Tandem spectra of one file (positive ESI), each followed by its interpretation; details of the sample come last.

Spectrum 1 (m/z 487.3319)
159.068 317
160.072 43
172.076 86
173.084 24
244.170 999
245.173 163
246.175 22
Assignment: The ion is C32H43N2O2+. Likely class: Quinolines and derivatives. Retention time: 13.1 min.
Annotated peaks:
159.068 C10H9NO+•
172.076 C11H10NO+
244.170 C16H22NO+

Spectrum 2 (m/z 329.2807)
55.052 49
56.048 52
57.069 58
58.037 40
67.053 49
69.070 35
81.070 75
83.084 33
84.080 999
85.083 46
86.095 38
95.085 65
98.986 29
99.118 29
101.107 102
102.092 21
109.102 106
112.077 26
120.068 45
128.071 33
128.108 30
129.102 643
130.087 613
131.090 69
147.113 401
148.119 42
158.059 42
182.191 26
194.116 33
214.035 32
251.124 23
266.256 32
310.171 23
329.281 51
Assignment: [M+H]+ of C18H36N2O3. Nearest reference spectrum Lys-C12:0, C(CCCC)CCCCCCC(=O)NC(CCCCN)C(=O)O; the fit is partial, so an isomer is as likely. Branching and double-bond position are not determined by this spectrum. Belongs to Organic acids and derivatives > Carboxylic acids and derivatives. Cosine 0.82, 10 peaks. Retention time: 12.4 min.
Annotated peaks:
57.069 C4H9+
67.053 C5H7+
69.070 C5H9+
81.070 C6H9+
84.080 C5H10N+
95.085 C7H11+
101.107 C5H13N2+
109.102 C8H13+
129.102 C6H13N2O+
130.087 C6H12NO2+
147.113 C6H15N2O2+
329.281 C18H37N2O3+ (precursor)

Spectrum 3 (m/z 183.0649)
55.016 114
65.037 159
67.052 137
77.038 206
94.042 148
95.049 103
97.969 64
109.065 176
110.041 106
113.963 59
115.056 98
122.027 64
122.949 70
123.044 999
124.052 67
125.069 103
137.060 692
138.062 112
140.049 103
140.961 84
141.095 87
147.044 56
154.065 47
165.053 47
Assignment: The ion is C9H11O4+. Retention time: 13.3 min.
Annotated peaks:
77.038 C6H5+
94.042 C6H6O+•
95.049 C6H7O+
109.065 C7H9O+
123.044 C7H7O2+
137.060 C8H9O2+
147.044 C9H7O2+

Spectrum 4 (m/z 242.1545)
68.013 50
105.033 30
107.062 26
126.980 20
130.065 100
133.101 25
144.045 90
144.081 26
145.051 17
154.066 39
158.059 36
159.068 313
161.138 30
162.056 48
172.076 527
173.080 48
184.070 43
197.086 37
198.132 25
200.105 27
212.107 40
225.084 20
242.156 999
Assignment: The ion is C16H20NO+. Likely class: Quinolines and derivatives. Retention time: 12.2 min.
Annotated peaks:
68.013 C3H2NO+
105.033 C7H5O+
130.065 C9H8N+
133.101 C10H13+
144.045 C9H6NO+
144.081 C10H10N+
159.068 C10H9NO+•
172.076 C11H10NO+
212.107 C14H14NO+
242.156 C16H20NO+ (precursor)

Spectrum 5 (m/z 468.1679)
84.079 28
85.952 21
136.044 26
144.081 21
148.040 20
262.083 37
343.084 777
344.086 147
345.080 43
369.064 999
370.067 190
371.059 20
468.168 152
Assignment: The ion is C21H27N5NaO4S+. Likely class: Benzene and substituted derivatives. Retention time: 12.4 min.
Annotated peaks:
343.084 C14H16N4NaO3S+
345.080 C19H13N4OS+
369.064 C15H14N4NaO4S+
468.168 C21H27N5NaO4S+ (precursor)

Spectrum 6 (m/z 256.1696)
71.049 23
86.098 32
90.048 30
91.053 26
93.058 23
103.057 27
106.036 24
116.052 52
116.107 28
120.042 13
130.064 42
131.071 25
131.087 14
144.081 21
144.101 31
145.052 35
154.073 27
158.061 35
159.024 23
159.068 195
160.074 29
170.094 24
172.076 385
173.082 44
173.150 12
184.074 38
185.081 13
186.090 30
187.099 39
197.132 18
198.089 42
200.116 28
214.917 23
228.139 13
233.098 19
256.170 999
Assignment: The ion is C17H22NO+. Likely class: Quinolines and derivatives. Retention time: 12.9 min.
Annotated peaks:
71.049 C4H7O+
116.107 C6H14NO+
130.064 C9H8N+
144.081 C10H10N+
158.061 C10H8NO+
159.068 C10H9NO+•
172.076 C11H10NO+
187.099 C12H13NO+•
197.132 C15H17+
256.170 C17H22NO+ (precursor)

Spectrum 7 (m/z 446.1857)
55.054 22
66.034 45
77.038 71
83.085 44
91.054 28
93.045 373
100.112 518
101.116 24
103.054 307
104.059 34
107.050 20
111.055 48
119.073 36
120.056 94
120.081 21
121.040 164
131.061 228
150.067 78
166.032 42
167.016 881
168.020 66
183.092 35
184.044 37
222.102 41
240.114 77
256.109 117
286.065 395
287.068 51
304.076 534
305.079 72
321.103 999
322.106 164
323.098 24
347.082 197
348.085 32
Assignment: Ion C21H28N5O4S+, likely [M+H]+ of C21H27N5O4S; structure open. Retention time: 12.4 min.
Annotated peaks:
66.034 C4H4N+
77.038 C6H5+
83.085 C6H11+
93.045 C5H5N2+
100.112 C6H14N+
103.054 C8H7+
111.055 C5H7N2O+
120.056 C6H6N3+
121.040 C6H5N2O+
131.061 C8H7N2+
150.067 C7H8N3O+
166.032 C8H8NOS+
167.016 C8H7O2S+
256.109 C14H14N3O2+
286.065 C14H12N3O2S+
304.076 C14H14N3O3S+
321.103 C14H17N4O3S+
347.082 C15H15N4O4S+

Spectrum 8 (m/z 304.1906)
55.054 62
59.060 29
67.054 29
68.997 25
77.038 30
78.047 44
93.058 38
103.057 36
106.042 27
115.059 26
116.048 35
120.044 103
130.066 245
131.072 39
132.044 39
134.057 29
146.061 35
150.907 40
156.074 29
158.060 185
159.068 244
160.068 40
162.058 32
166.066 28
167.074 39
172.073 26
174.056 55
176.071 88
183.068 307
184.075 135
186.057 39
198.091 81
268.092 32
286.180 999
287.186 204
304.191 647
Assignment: The ion is C18H26NO3+. Likely class: Quinolines and derivatives. Retention time: 13.1 min.
Annotated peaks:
55.054 C4H7+
120.044 C7H6NO+
130.066 C9H8N+
158.060 C10H8NO+
159.068 C10H9NO+•
176.071 C10H10NO2+
286.180 C18H24NO2+
304.191 C18H26NO3+ (precursor)

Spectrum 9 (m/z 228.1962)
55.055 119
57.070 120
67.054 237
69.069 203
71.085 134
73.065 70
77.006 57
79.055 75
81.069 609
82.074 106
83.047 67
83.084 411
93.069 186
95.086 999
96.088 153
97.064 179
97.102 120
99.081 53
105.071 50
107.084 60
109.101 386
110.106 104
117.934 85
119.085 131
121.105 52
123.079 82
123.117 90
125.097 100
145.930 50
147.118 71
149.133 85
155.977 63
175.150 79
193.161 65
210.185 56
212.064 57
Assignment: The ion is C13H26NO2+. Retention time: 12.6 min.
Annotated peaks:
55.055 C4H7+
57.070 C4H9+
67.054 C5H7+
71.085 C5H11+
73.065 C4H9O+
79.055 C6H7+
95.086 C7H11+
97.102 C7H13+
99.081 C6H11O+
105.071 C8H9+
109.101 C8H13+
119.085 C9H11+
123.117 C9H15+
125.097 C8H13O+
147.118 C11H15+
149.133 C11H17+
210.185 C13H24NO+

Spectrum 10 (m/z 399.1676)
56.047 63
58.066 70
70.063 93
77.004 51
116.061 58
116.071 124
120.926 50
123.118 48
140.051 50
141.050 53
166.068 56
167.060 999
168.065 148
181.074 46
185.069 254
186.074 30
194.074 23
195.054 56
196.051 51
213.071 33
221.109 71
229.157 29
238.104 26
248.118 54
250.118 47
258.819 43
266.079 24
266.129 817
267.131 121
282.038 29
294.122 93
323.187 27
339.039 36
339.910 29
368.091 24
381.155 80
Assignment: Ion C20H23N4O5+, likely [M+H]+ of C20H22N4O5; structure open. Retention time: 12.2 min.
Annotated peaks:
58.066 C3H8N+
116.071 C5H10NO2+
141.050 C2H9N2O5+
167.060 C11H7N2+
185.069 C8H11NO4+•
196.051 C11H6N3O+
248.118 C16H14N3+
250.118 C12H16N3O3+
266.129 C16H16N3O+
381.155 C20H21N4O4+
Ranked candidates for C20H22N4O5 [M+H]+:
0.21 CC(C)C(NC(=O)c1cc2c(cn1)[nH]c1ccccc12)C(=O)NC(CO)C(=O)O (in silico)
0.79 none of these

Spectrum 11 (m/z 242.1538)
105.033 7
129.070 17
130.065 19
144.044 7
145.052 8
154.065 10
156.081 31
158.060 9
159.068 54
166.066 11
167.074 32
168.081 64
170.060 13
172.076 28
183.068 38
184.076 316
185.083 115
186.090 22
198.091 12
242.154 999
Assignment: Level 4: C16H20NO+. Retention time: 13.1 min.
Annotated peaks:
129.070 C10H9+
130.065 C9H8N+
156.081 C11H10N+
159.068 C10H9NO+•
167.074 C12H9N+•
168.081 C12H10N+
170.060 C11H8NO+
172.076 C11H10NO+
184.076 C12H10NO+
185.083 C12H11NO+•
242.154 C16H20NO+ (precursor)

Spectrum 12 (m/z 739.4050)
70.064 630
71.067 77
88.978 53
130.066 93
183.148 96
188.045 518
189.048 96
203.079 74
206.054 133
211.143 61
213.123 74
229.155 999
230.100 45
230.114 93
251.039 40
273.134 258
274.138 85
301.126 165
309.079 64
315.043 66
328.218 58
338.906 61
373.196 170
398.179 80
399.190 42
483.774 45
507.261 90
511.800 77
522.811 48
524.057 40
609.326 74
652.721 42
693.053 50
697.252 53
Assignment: Unknown. Retention time: 13.4 min.

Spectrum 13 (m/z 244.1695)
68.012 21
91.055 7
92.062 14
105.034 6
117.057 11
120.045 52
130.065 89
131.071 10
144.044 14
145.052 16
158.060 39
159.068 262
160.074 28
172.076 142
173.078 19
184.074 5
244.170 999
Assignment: Best structure, with high confidence: HHQ, CCCCCCCc1cc(=O)c2ccccc2[nH]1 (C16H21NO, [M+H]+). Likely class: Quinolines and derivatives. Retention time: 13.3 min.
Annotated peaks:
68.012 C3H2NO+
120.045 C7H6NO+
130.065 C9H8N+
144.044 C9H6NO+ from *c1cc(=O)c2ccccc2[nH]1
158.060 C10H8NO+ from *Cc1cc(=O)c2ccccc2[nH]1
159.068 C10H9NO+•
172.076 C11H10NO+ from *CCc1cc(=O)c2ccccc2[nH]1
244.170 C16H22NO+ (precursor)
Ranked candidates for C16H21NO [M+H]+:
0.96 HHQ, CCCCCCCc1cc(=O)c2ccccc2[nH]1
0.04 none of these

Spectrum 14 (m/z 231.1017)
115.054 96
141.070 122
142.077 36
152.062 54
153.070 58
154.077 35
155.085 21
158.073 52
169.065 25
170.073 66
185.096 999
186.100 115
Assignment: Ion C14H15O3+, likely [M+H]+ of C14H14O3; structure open. Likely class: Naphthalenes. Retention time: 12.6 min.
Annotated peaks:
115.054 C9H7+
141.070 C11H9+
153.070 C12H9+
185.096 C13H13O+

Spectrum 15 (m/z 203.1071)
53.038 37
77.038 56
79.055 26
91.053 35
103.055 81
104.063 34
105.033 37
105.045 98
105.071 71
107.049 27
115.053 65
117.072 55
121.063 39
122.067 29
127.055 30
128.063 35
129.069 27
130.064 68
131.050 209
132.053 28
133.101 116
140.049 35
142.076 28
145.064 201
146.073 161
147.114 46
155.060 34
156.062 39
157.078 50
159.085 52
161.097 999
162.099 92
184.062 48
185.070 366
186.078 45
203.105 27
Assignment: The ion is C13H15O2+. Retention time: 13.2 min.
Annotated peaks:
103.055 C8H7+
131.050 C9H7O+
133.101 C10H13+
145.064 C10H9O+
146.073 C10H10O+•
161.097 C11H13O+
203.105 C13H15O2+ (precursor)
Ranked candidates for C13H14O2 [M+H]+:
0.10 CC(=O)c1ccc2c(c1)C=CC(C)(C)O2
0.08 octadecanoyl-[ACP], C=C(C)C1Cc2cc(C(C)=O)ccc2O1
0.82 none of these

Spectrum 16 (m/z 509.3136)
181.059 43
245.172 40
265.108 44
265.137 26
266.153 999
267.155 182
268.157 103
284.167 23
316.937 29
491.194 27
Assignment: The ion is C32H42N2NaO2+. Another ion of the same compound would help confirm this. Retention time: 13.1 min.
Annotated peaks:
266.153 C16H21NNaO+

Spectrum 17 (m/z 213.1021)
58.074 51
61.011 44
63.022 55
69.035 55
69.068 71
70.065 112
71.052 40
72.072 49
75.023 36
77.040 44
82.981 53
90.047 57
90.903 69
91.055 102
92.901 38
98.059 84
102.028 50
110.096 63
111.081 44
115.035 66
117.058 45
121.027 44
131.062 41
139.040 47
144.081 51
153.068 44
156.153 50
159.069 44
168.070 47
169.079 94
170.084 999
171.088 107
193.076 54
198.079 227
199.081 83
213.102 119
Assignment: Ion C13H13N2O+, likely [M+H]+ of C13H12N2O; structure open. Retention time: 12.0 min.
Annotated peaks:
70.065 C4H8N+
98.059 C5H8NO+
144.081 C10H10N+
170.084 C11H10N2+•
198.079 C12H10N2O+•
213.102 C13H13N2O+ (precursor)
Ranked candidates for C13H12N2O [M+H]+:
0.25 Harmine, COc1ccc2c(c1)[nH]c1c(C)nccc12
0.10 6-Methoxyharman, COc1ccc2[nH]c3c(C)nccc3c2c1
0.65 none of these

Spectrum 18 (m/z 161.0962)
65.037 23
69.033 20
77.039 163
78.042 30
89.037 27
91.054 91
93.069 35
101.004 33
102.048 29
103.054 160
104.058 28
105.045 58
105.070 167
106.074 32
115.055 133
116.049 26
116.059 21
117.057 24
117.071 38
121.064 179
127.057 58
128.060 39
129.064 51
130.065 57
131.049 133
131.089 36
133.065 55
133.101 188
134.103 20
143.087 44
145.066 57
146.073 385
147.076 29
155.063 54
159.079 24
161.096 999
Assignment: The ion is C11H13O+. Retention time: 13.2 min.
Annotated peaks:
69.033 C4H5O+
77.039 C6H5+
91.054 C7H7+
93.069 C7H9+
103.054 C8H7+
105.070 C8H9+
115.055 C9H7+
121.064 C8H9O+
131.049 C9H7O+
133.065 C9H9O+
133.101 C10H13+
143.087 C11H11+
145.066 C10H9O+
146.073 C10H10O+•
161.096 C11H13O+ (precursor)

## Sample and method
Sample origin: Pseudomonas aeruginosa
Mass spectrometer: timsTOF Pro
Preparation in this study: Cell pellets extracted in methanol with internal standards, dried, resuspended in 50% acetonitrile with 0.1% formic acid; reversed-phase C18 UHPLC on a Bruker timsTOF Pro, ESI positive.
Strain: isolate CH2690
Extract: methanol
Medium: LB medium
Time: grown to OD600 about 2
Method: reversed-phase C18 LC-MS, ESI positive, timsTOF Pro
Material: bacterial cell pellet
Title: Pseudomonas aeruginosa clinical isolates
